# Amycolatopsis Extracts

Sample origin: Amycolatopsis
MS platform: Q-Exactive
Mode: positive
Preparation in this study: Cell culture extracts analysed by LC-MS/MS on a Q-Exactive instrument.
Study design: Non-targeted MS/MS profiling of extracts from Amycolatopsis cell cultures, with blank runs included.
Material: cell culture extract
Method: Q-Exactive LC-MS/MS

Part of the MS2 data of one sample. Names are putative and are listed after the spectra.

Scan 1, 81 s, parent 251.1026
- 86.097 / 4
- 120.044 / 5 "C7H6NO+"
- 138.053 / 7
- 144.045 / 8 "C9H6NO+"
- 148.040 / 1
- 152.047 / 2
- 154.084 / 5
- 161.049 / 3
- 162.055 / 14 "C9H8NO2+ loss of C3H7NO2"
- 170.060 / 8 "C11H8NO+ loss of CH7NO3"
- 191.023 / 3
- 198.055 / 100 "C12H8NO2+ loss of 2 H2O + NH3"
- 205.038 / 1
- 209.034 / 3
- 210.021 / 3
- 215.082 / 14 "C12H11N2O2+ loss of 2 H2O"
- 216.066 / 46 "C12H10NO3+ loss of H2O + NH3"
- 232.929 / 1
- 233.093 / 4
- 234.076 / 4
- 251.103 / 10 "precursor"
Scan 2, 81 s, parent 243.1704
- 84.081 / 9 "C5H10N+"
- 86.097 / 26 "C5H12N+"
- 98.097 / 2
- 130.086 / 100 "C6H12NO2+"
- 140.143 / 2
- 144.102 / 12 "C7H14NO2+ loss of C5H9NO"
- 226.127 / 1
- 243.170 / 5 "precursor"
Scan 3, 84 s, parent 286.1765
- 86.096 / 10 "C5H12N+"
- 116.071 / 16 "C5H10NO2+"
- 122.096 / 5 "C8H12N+"
- 123.044 / 2
- 127.087 / 100 "C6H11N2O+"
- 132.102 / 2
- 148.143 / 1
- 155.082 / 66 "C7H11N2O2+"
- 173.092 / 14 "C7H13N2O3+"
- 196.096 / 1
- 229.155 / 25 "C11H21N2O3+ loss of C2H3NO"
- 240.173 / 1
- 268.166 / 2
- 269.150 / 3
- 286.175 / 16 "precursor"
Scan 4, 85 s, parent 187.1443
- 79.054 / 4
- 81.070 / 1
- 83.086 / 5 "C6H11+"
- 86.060 / 1
- 93.070 / 2
- 97.101 / 12 "C7H13+ loss of C2H6N2O2"
- 100.112 / 1
- 107.086 / 17 "C8H11+ loss of CH8N2O2"
- 109.101 / 2
- 123.945 / 1
- 124.112 / 6 "C8H14N+ loss of CH5NO2"
- 125.096 / 18 "C8H13O+ loss of CH6N2O"
- 128.951 / 1
- 135.080 / 16
- 142.123 / 13 "C8H16NO+ loss of CH3NO"
- 152.107 / 7 "C9H14NO+ loss of H2O + NH3"
- 153.091 / 15
- 163.940 / 2
- 170.118 / 100 "C9H16NO2+ loss of NH3"
- 171.102 / 2
- 181.951 / 1
- 187.144 / 5 "precursor"
Scan 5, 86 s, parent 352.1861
- 84.081 / 5 "C5H10N+"
- 84.899 / 5
- 98.029 / 5
- 104.053 / 8
- 110.071 / 8 "C5H8N3+"
- 120.081 / 10 "C8H10N+"
- 127.087 / 96 "C6H11N2O+"
- 136.076 / 30 "C8H10NO+"
- 143.118 / 100 "C7H15N2O+"
- 150.059 / 12
- 154.087 / 14 "C8H12NO2+"
- 165.055 / 11 "C9H9O3+"
- 171.113 / 63 "C8H15N2O2+"
- 172.097 / 10 "C8H14NO3+"
- 175.090 / 51
- 182.081 / 46 "C9H12NO3+"
- 195.075 / 9
- 203.085 / 13 "C16H11+"
- 209.148 / 8
- 253.119 / 23 "C12H17N2O4+ loss of C5H9NO"
- 289.112 / 9
- 308.158 / 32
- 336.287 / 6
- 352.185 / 52 "precursor"
Scan 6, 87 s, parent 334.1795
- 84.081 / 2
- 86.060 / 13 "C4H8NO+"
- 86.097 / 42 "C5H12N+"
- 87.063 / 2
- 100.075 / 3
- 104.053 / 35 "C4H10NS+"
- 120.081 / 6 "C8H10N+"
- 124.112 / 6 "C8H14N+"
- 166.043 / 2
- 169.134 / 66 "C9H17N2O+"
- 172.115 / 15 "C9H18NS+"
- 173.092 / 2
- 198.070 / 10
- 203.139 / 8 "C9H19N2O3+"
- 216.080 / 9 "C8H14N3O2S+"
- 217.137 / 100 "C10H21N2OS+"
- 221.095 / 14 "C8H17N2O3S+"
- 237.123 / 14 "C12H17N2O3+ loss of C2H11NOS"
- 245.131 / 27 "C11H21N2O2S+ loss of C3H7NO2"
- 272.143 / 3
- 328.322 / 2
- 334.175 / 37
Scan 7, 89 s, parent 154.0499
- 81.034 / 4
- 109.029 / 13 "C6H5O2+ loss of CH3NO"
- 109.065 / 2
- 111.044 / 25 "C6H7O2+ loss of HNCO"
- 136.039 / 1
- 137.023 / 100 "C7H5O3+ loss of NH3"
- 137.058 / 1
- 154.050 / 68 "precursor"
Scan 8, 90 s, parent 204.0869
- 81.034 / 1
- 84.045 / 10 "C4H6NO+"
- 85.065 / 1
- 86.060 / 3
- 96.045 / 8 "C5H6NO+"
- 97.028 / 3
- 98.060 / 8 "C5H8NO+"
- 102.055 / 2
- 109.029 / 4
- 109.065 / 4
- 109.101 / 1
- 120.066 / 4
- 123.080 / 1
- 126.055 / 29 "C6H8NO2+ loss of C2H6O3"
- 127.039 / 2
- 130.050 / 1
- 133.102 / 1
- 138.055 / 100 "C7H8NO2+ loss of CH6O3"
- 139.982 / 1
- 144.066 / 29 "C6H10NO3+ loss of C2H4O2"
- 151.112 / 2
- 158.117 / 1
- 168.066 / 15 "C8H10NO3+ loss of 2 H2O"
- 169.086 / 4
- 186.076 / 7 "C8H12NO4+ loss of H2O"
- 186.112 / 2
- 204.087 / 4 "precursor"
Scan 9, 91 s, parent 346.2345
- 86.097 / 100 "C5H12N+"
- 116.071 / 2
- 120.066 / 3
- 130.050 / 1
- 140.068 / 5
- 199.181 / 49 "C11H23N2O+"
- 215.139 / 7 "C10H19N2O3+"
- 227.176 / 20 "C12H23N2O2+"
- 233.150 / 7 "C10H21N2O4+"
- 243.134 / 1
- 318.084 / 4
- 328.223 / 6 "C16H30N3O4+ loss of H2O"
- 336.095 / 1
Scan 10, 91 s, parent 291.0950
- 86.096 / 1
- 113.021 / 1
- 154.086 / 1
- 159.053 / 16 "C7H8N2NaO+"
- 171.054 / 5 "C8H8N2NaO+"
- 201.064 / 34 "C9H10N2NaO2+ loss of C3H6O3"
- 226.959 / 1
- 231.074 / 3 "C10H12N2NaO3+ loss of C2H4O2"
- 255.074 / 7
- 263.071 / 1
- 267.882 / 1
- 273.084 / 4 "C12H14N2NaO4+ loss of H2O"
- 291.095 / 100 "precursor"
Scan 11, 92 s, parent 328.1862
- 83.061 / 4 "C4H7N2+"
- 86.097 / 17 "C5H12N+"
- 89.060 / 22 "C4H9O2+"
- 100.112 / 1
- 110.097 / 6 "C7H12N+"
- 114.091 / 2
- 116.071 / 78 "C5H10NO2+"
- 126.091 / 4 "C7H12NO+"
- 127.087 / 3
- 128.107 / 100 "C7H14NO+"
- 129.066 / 5 "C5H9N2O2+"
- 133.086 / 16 "C6H13O3+"
- 139.123 / 33 "C8H15N2+"
- 144.081 / 1
- 157.134 / 8 "C8H17N2O+"
- 167.118 / 32 "C9H15N2O+"
- 173.092 / 78 "C7H13N2O3+"
- 177.112 / 6 "C8H17O4+"
- 185.129 / 20 "C9H17N2O2+"
- 195.113 / 50 "C10H15N2O2+"
- 213.124 / 22 "C10H17N2O3+"
- 215.103 / 23 "C9H15N2O4+"
- 215.139 / 2
- 283.175 / 34
- 310.176 / 11 "C15H24N3O4+ loss of H2O"
- 328.187 / 8 "precursor"
Scan 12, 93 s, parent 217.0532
- 83.049 / 1
- 88.112 / 1
- 101.060 / 1
- 111.044 / 6 "C6H7O2+"
- 129.055 / 2
- 129.070 / 1
- 139.039 / 9 "C7H7O3+ loss of C2H6OS"
- 154.063 / 100 "C8H10O3+•"
- 155.070 / 8 "C8H11O3+ loss of CH2OS"
- 157.032 / 1
- 173.081 / 8 "C8H13O4+ loss of CS"
- 185.027 / 5 "C8H9O3S+ loss of CH4O"
- 200.050 / 73 "C9H12O3S+•"
- 200.128 / 1
- 202.030 / 20 "C8H10O4S+•"
- 217.053 / 82 "precursor"
Scan 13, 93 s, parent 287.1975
- 84.081 / 7 "C5H10N+"
- 86.097 / 9 "C5H12N+"
- 90.977 / 2
- 98.096 / 2
- 102.055 / 7 "C4H8NO2+"
- 116.071 / 7 "C5H10NO2+"
- 117.074 / 1
- 127.087 / 4 "C6H11N2O+"
- 128.090 / 3
- 128.107 / 5 "C7H14NO+"
- 130.086 / 6 "C6H12NO2+"
- 140.143 / 100 "C9H18N+"
- 143.118 / 1
- 144.102 / 1
- 155.081 / 1
- 174.113 / 52 "C8H16NO3+"
- 186.149 / 6 "C10H20NO2+"
- 188.069 / 1
- 213.123 / 1
- 241.190 / 2
- 269.186 / 7 "C14H25N2O3+ loss of H2O"
- 287.197 / 52 "precursor"
Scan 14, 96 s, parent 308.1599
- 98.096 / 3
- 115.087 / 87 "C5H11N2O+"
- 120.081 / 77 "C8H10N+"
- 143.082 / 51 "C6H11N2O2+"
- 149.060 / 1
- 166.086 / 100 "C9H12NO2+"
- 191.117 / 6 "C11H15N2O+"
- 219.112 / 1
- 237.124 / 17 "C12H17N2O3+ loss of C3H5NO"
- 308.162 / 6 "precursor"
Scan 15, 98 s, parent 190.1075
- 85.065 / 7 "C5H9O+"
- 113.060 / 45 "C6H9O2+ loss of C2H7NO2"
- 121.966 / 2
- 127.075 / 40 "C7H11O2+ loss of CH5NO2"
- 130.066 / 7
- 130.086 / 44 "C6H12NO2+ loss of C2H4O2"
- 131.070 / 6 "C6H11O3+ loss of C2H5NO"
- 144.081 / 4
- 145.086 / 100 "C7H13O3+ loss of CH3NO"
- 148.062 / 2
- 149.024 / 4
- 162.055 / 4
- 190.108 / 9 "precursor"
Scan 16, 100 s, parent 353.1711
- 159.092 / 2 "C10H11N2+"
- 201.102 / 16 "C12H13N2O+"
- 219.113 / 8 "C12H15N2O2+"
- 335.160 / 12 "C17H23N2O5+ loss of H2O"
- 353.171 / 100 "precursor"
Scan 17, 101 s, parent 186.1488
- 81.070 / 5 "C6H9+"
- 83.049 / 2 "C5H7O+"
- 83.086 / 2 "C6H11+"
- 84.081 / 2
- 84.960 / 2
- 86.060 / 1
- 86.097 / 3
- 87.100 / 4
- 91.054 / 3 "C7H7+ loss of C3H13NO2"
- 93.070 / 4 "C7H9+ loss of C3H11NO2"
- 95.049 / 2 "C6H7O+ loss of C4H13NO"
- 100.076 / 8
- 105.070 / 5 "C8H9+ loss of C2H11NO2"
- 107.086 / 10 "C8H11+ loss of C2H9NO2"
- 109.101 / 100 "C8H13+ loss of C2H7NO2"
- 112.051 / 2
- 112.076 / 4
- 123.117 / 7 "C9H15+ loss of CH5NO2"
- 126.055 / 2
- 126.091 / 1
- 127.112 / 21 "C8H15O+ loss of C2H5NO"
- 133.101 / 27 "C10H13+ loss of 2 H2O + NH3"
- 151.112 / 18 "C10H15O+ loss of H2O + NH3"
- 168.138 / 6 "C10H18NO+ loss of H2O"
- 169.122 / 28 "C10H17O2+ loss of NH3"
- 186.149 / 16 "precursor"
Scan 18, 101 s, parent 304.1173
- 86.097 / 1
- 103.054 / 2
- 120.081 / 100 "C8H10N+"
- 131.049 / 4
- 139.039 / 52 "C7H7O3+"
- 149.060 / 3
- 166.086 / 100 "C9H12NO2+"

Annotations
1 (251.1026): The ion is C12H15N2O4+.
2 (243.1704): Ion C12H23N2O3+, likely [M+H]+ of C12H22N2O3; structure open. Class: Carboxylic acids and derivatives.
3 (286.1765): Ion C13H24N3O4+, likely [M+H]+ of C13H23N3O4; structure open.
Ranked candidates for C13H23N3O4 [M+H]+: Gly-Pro-Leu, CC(C)CC(NC(=O)C1CCCN1C(=O)CN)C(=O)O 23%; Gly-Pro-Ile, CCC(C)C(NC(=O)C1CCCN1C(=O)CN)C(=O)O 19%; not listed 58%
4 (187.1443): The ion is C9H19N2O2+.
Ranked candidates for C9H18N2O2 [M+H]+: nonanediamide, NC(=O)CCCCCCCC(N)=O 37%; not listed 63%
5 (352.1861): Ion C17H26N3O5+, likely [M+H]+ of C17H25N3O5; structure open.
Ranked candidates for C17H25N3O5 [M+H]+: Gly-Leu-Tyr, CC(C)CC(NC(=O)CN)C(=O)NC(Cc1ccc(O)cc1)C(=O)O 30%; Val-Ala-Tyr, CC(NC(=O)C(N)C(C)C)C(=O)NC(Cc1ccc(O)cc1)C(=O)O 10%; Ala-Val-Tyr, CC(N)C(=O)NC(C(=O)NC(Cc1ccc(O)cc1)C(=O)O)C(C)C 6%; Gly-Ile-Tyr, CCC(C)C(NC(=O)CN)C(=O)NC(Cc1ccc(O)cc1)C(=O)O 6%; not listed 48%
6 (334.1795): Ion C14H28N3O4S+, likely [M+H]+ of C14H27N3O4S; structure open.
Ranked candidates for C14H27N3O4S [M+H]+: Leu-Met-Ala, CSCCC(NC(=O)C(N)CC(C)C)C(=O)NC(C)C(=O)O 10%; not listed 90%
7 (154.0499): The ion is C7H8NO3+.
8 (204.0869): The ion is C8H14NO5+. Class: Organooxygen compounds.
9 (346.2345): Ion C16H32N3O5+, likely [M+H]+ of C16H31N3O5; structure open. Class: Polypeptides.
10 (291.0950): Ion C12H16N2NaO5+, likely [M+Na]+ of C12H16N2O5; structure open.
11 (328.1862): Ion C15H26N3O5+, likely [M+H]+ of C15H25N3O5; structure open.
12 (217.0532): Ion C9H13O4S+, likely [M+H]+ of C9H12O4S; structure open. Class: Phenols.
13 (287.1975): Ion C14H27N2O4+, likely [M+H]+ of C14H26N2O4; structure open. Class: Carboxylic acids and derivatives.
14 (308.1599): Ion C15H22N3O4+, likely [M+H]+ of C15H21N3O4; structure open.
15 (190.1075): The ion is C8H16NO4+.
16 (353.1711): Ion C17H25N2O6+, likely [M+H]+ of C17H24N2O6; structure open.
17 (186.1488): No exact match. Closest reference: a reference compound, NCC1(CC(=O)O)CC2CCCC21 ([M+H]+ 184.1332), shifted by +2.0157 (+H2). (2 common, 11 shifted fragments) That gives C10H19NO2 ([M+H]+). Suggests two more hydrogens (a reduced form). The scaffold is a hypothesis.
18 (304.1173): Ion C16H18NO5+, likely [M+H]+ of C16H17NO5; structure open. Class: Carboxylic acids and derivatives.
